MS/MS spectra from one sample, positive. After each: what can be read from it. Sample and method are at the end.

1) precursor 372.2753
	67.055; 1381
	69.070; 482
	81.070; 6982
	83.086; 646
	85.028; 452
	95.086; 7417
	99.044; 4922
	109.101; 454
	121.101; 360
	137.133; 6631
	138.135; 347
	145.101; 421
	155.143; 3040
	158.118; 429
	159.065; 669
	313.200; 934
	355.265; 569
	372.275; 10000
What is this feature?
Composition C20H38NO5+; not identified further. RT 4.2 min.
Assigned peaks: 372.275 precursor; 313.200 C17H29O5+ (loss of C3H9N); 159.065 C7H11O4+; 158.118 C8H16NO2+; 155.143 C10H19O+; 145.101 C11H13+; 137.133 C10H17+; 121.101 C9H13+; 109.101 C8H13+; 99.044 C5H7O2+; 95.086 C7H11+; 85.028 C4H5O2+; 83.086 C6H11+; 81.070 C6H9+; 69.070 C5H9+; 67.055 C5H7+

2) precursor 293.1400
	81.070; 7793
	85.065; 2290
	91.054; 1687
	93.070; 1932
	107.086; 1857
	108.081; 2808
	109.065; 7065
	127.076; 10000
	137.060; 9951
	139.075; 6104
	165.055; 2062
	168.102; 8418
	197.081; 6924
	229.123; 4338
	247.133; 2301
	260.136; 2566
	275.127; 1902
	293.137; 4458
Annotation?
Composition C16H21O5+; not identified further. RT 4.2 min.
Assigned peaks: 293.137 precursor; 275.127 C16H19O4+ (loss of H2O); 247.133 C15H19O3+ (loss of CH2O2); 229.123 C15H17O2+ (loss of CH2O2 + H2O); 197.081 C10H13O4+ (loss of C6H8O); 165.055 C9H9O3+; 139.075 C8H11O2+; 137.060 C8H9O2+; 127.076 C7H11O2+; 109.065 C7H9O+; 107.086 C8H11+; 93.070 C7H9+; 91.054 C7H7+; 85.065 C5H9O+; 81.070 C6H9+

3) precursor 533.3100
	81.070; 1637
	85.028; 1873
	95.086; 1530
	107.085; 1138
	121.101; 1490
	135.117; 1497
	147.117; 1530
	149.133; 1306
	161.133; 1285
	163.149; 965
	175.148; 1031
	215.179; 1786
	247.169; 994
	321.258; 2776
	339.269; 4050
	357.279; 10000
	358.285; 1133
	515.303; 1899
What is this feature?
Composition C30H45O8+; not identified further. Likely class: Steroids and steroid derivatives. RT 4.3 min.
Assigned peaks: 515.303 C30H43O7+ (loss of H2O); 357.279 C24H37O2+; 339.269 C24H35O+; 321.258 C24H33+; 247.169 C16H23O2+; 215.179 C16H23+; 175.148 C13H19+; 163.149 C12H19+; 161.133 C12H17+; 149.133 C11H17+; 147.117 C11H15+; 135.117 C10H15+; 121.101 C9H13+; 107.085 C8H11+; 95.086 C7H11+; 85.028 C4H5O2+; 81.070 C6H9+

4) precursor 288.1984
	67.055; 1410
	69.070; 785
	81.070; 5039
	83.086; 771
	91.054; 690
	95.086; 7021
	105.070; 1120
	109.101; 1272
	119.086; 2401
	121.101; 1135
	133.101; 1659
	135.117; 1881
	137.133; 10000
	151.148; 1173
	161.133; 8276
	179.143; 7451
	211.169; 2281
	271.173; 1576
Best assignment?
Tentative composition C15H30NO2S+. RT 4.3 min.
Assigned peaks: 271.173 C15H27O2S+ (loss of NH3); 211.169 C13H23O2+ (loss of C2H7NS); 179.143 C12H19O+; 161.133 C12H17+; 151.148 C11H19+; 137.133 C10H17+; 135.117 C10H15+; 133.101 C10H13+; 121.101 C9H13+; 119.086 C9H11+; 109.101 C8H13+; 105.070 C8H9+; 95.086 C7H11+; 91.054 C7H7+; 83.086 C6H11+; 81.070 C6H9+; 69.070 C5H9+; 67.055 C5H7+

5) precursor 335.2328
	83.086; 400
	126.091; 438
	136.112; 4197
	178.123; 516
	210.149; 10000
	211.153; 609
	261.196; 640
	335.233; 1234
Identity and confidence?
Ion C19H31N2O3+; neutral C19H30N2O3, RDBE 6; structure open. RT 4.5 min.
Assigned peaks: 335.233 precursor; 261.196 C16H25N2O+ (loss of C3H6O2); 210.149 C12H20NO2+; 178.123 C11H16NO+; 136.112 C9H14N+; 126.091 C7H12NO+

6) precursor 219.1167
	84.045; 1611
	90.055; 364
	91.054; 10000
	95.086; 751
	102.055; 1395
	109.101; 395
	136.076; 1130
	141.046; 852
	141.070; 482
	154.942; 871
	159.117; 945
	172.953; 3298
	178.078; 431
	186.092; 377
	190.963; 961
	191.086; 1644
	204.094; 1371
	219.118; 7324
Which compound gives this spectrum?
Composition C17H15+; not identified further. This ion alone may not settle the call. RT 4.5 min.
Assigned peaks: 219.118 precursor; 204.094 C16H12+•; 191.086 C15H11+ (loss of C2H4); 141.070 C11H9+ (loss of C6H6); 91.054 C7H7+

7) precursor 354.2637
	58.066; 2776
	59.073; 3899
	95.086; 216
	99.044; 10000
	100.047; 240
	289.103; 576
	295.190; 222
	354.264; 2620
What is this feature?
Tentative composition C20H36NO4+. RT 4.6 min.
Assigned peaks: 354.264 precursor; 99.044 C5H7O2+; 58.066 C3H8N+

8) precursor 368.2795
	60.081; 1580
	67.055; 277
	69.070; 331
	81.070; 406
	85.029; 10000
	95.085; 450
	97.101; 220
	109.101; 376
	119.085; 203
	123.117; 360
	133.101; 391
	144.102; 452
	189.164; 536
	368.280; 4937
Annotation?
Composition C21H38NO4+; not identified further. RT 4.7 min.
Assigned peaks: 368.280 precursor; 189.164 C14H21+; 144.102 C7H14NO2+; 95.085 C7H11+; 85.029 C4H5O2+; 81.070 C6H9+; 60.081 C3H10N+

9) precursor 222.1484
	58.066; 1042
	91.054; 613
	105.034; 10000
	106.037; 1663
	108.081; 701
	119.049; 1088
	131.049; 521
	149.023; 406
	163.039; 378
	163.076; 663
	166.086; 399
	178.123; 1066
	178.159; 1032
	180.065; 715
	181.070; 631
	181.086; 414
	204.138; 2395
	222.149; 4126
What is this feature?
Composition C13H20NO2+; not identified further. RT 4.7 min.
Assigned peaks: 222.149 precursor; 204.138 C13H18NO+ (loss of H2O); 178.159 C12H20N+ (loss of CO2); 178.123 C11H16NO+ (loss of C2H4O); 163.076 C10H11O2+ (loss of C3H9N); 119.049 C8H7O+; 108.081 C7H10N+; 105.034 C7H5O+; 91.054 C7H7+; 58.066 C3H8N+

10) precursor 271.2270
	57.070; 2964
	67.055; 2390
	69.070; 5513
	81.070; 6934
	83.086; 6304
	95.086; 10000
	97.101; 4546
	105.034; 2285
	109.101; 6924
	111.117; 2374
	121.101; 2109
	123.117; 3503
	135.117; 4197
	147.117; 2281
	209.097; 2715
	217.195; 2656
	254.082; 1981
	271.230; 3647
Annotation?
Level 3: related to the [M+H]+ ion of 8-hydroxy-8-(3-octyloxiran-2-yl)octanoic acid, CCCCCCCCC1OC1C(O)CCCCCCC(=O)O, with -C2H4O (-44.0262 Da). (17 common, 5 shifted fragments) Formula C16H30O3, [M+H]+. The formula is firmer than the structure. RT 5.2 min.
Assigned peaks: 271.230 precursor; 217.195 C16H25+ (loss of 3 H2O); 135.117 C10H15+; 123.117 C9H15+; 121.101 C9H13+; 111.117 C8H15+; 109.101 C8H13+; 97.101 C7H13+; 95.086 C7H11+; 83.086 C6H11+; 81.070 C6H9+; 69.070 C5H9+; 67.055 C5H7+; 57.070 C4H9+

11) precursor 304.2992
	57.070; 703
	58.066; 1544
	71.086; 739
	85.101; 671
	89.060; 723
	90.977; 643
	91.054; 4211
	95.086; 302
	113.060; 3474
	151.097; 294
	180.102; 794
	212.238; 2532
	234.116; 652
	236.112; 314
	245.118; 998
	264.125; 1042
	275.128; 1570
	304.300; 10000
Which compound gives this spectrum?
Composition C21H38N+; not identified further. RT 5.2 min.
Assigned peaks: 304.300 precursor; 212.238 C14H30N+ (loss of C7H8); 95.086 C7H11+; 91.054 C7H7+; 85.101 C6H13+; 71.086 C5H11+; 58.066 C3H8N+; 57.070 C4H9+

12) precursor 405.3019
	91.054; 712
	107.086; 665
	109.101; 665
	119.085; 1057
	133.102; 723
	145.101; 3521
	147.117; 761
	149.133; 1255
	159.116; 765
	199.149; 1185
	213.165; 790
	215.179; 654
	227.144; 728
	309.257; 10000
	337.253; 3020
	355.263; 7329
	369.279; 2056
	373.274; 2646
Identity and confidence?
C25H40O4, [M+H]+: methyl (3alpha)-3-hydroxy-12-oxocholan-24-oate or an isomer (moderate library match). COC(=O)CCC(C)C1CCC2C3CCC4CC(O)CCC4(C)C3CC(=O)C12C. Belongs to Lipids and lipid-like molecules > Steroids and steroid derivatives. RT 5.2 min.
Assigned peaks: 373.274 C24H37O3+ (loss of CH4O); 369.279 C25H37O2+ (loss of 2 H2O); 355.263 C24H35O2+ (loss of CH6O2); 337.253 C24H33O+ (loss of CH8O3); 309.257 C23H33+ (loss of C2H8O4); 215.179 C16H23+; 213.165 C16H21+; 199.149 C15H19+; 159.116 C12H15+; 149.133 C11H17+; 147.117 C11H15+; 145.101 C11H13+; 133.102 C10H13+; 119.085 C9H11+; 109.101 C8H13+; 107.086 C8H11+; 91.054 C7H7+

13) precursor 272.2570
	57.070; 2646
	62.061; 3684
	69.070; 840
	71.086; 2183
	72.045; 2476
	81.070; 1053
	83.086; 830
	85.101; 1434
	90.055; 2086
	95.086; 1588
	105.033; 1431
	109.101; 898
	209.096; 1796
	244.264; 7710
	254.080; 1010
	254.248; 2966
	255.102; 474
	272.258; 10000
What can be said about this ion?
Level 3: NAE 14:0 | C16H33NO2 | [M+H]+. RT 5.3 min.
Assigned peaks: 272.258 precursor; 254.248 C16H32NO+ (loss of H2O); 244.264 C15H34NO+ (loss of CO); 109.101 C8H13+; 95.086 C7H11+; 90.055 C3H8NO2+; 85.101 C6H13+; 83.086 C6H11+; 81.070 C6H9+; 72.045 C3H6NO+; 71.086 C5H11+; 69.070 C5H9+; 62.061 C2H8NO+; 57.070 C4H9+

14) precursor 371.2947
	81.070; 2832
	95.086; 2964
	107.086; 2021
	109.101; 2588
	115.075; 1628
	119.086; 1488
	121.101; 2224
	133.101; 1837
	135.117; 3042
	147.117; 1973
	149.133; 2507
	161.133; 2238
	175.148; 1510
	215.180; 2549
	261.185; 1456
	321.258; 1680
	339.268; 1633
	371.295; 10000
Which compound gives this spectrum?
Composition C25H39O2+; not identified further. Likely class: Steroids and steroid derivatives. RT 5.4 min.
Assigned peaks: 371.295 precursor; 339.268 C24H35O+ (loss of CH4O); 321.258 C24H33+ (loss of CH6O2); 261.185 C17H25O2+; 215.180 C16H23+; 175.148 C13H19+; 161.133 C12H17+; 149.133 C11H17+; 147.117 C11H15+; 135.117 C10H15+; 133.101 C10H13+; 121.101 C9H13+; 119.086 C9H11+; 115.075 C6H11O2+; 109.101 C8H13+; 107.086 C8H11+; 95.086 C7H11+; 81.070 C6H9+

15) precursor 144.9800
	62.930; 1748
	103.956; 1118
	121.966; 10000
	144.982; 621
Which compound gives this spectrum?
No annotation. RT 6.5 min.

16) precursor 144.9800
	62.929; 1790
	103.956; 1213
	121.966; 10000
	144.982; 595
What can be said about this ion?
No annotation. RT 6.7 min.

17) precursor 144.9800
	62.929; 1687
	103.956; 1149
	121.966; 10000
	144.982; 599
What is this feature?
No confident match or formula. RT 7.1 min.

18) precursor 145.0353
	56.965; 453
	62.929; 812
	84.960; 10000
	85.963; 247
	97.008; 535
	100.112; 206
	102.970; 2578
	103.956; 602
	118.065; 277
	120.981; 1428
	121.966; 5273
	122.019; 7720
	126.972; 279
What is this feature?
Not annotated. RT 8.2 min.

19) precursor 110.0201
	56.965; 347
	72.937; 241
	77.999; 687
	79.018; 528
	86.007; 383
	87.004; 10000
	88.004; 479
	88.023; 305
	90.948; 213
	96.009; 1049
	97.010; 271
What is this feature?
Not annotated. RT 8.4 min.

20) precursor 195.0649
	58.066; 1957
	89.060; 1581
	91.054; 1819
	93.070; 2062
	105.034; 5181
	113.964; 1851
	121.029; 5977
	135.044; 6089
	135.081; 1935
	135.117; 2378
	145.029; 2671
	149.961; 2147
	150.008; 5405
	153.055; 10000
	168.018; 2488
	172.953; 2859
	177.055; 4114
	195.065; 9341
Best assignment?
Formula only (level 4): C10H10O4, [M+H]+. RT 8.4 min.
Assigned peaks: 195.065 precursor; 177.055 C10H9O3+ (loss of H2O); 153.055 C8H9O3+ (loss of C2H2O); 145.029 C9H5O2+ (loss of CH6O2); 135.044 C8H7O2+ (loss of C2H4O2); 121.029 C7H5O2+ (loss of C3H6O2); 105.034 C7H5O+ (loss of C3H6O3); 93.070 C7H9+; 91.054 C7H7+

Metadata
Source: Homo sapiens
MS platform: Q Exactive
Run details: method: C18 positive ESI, Q Exactive; extract: methanol; material: urine; clinical group: healthy
Study: Amerindians UrbanizationGradient
MassIVE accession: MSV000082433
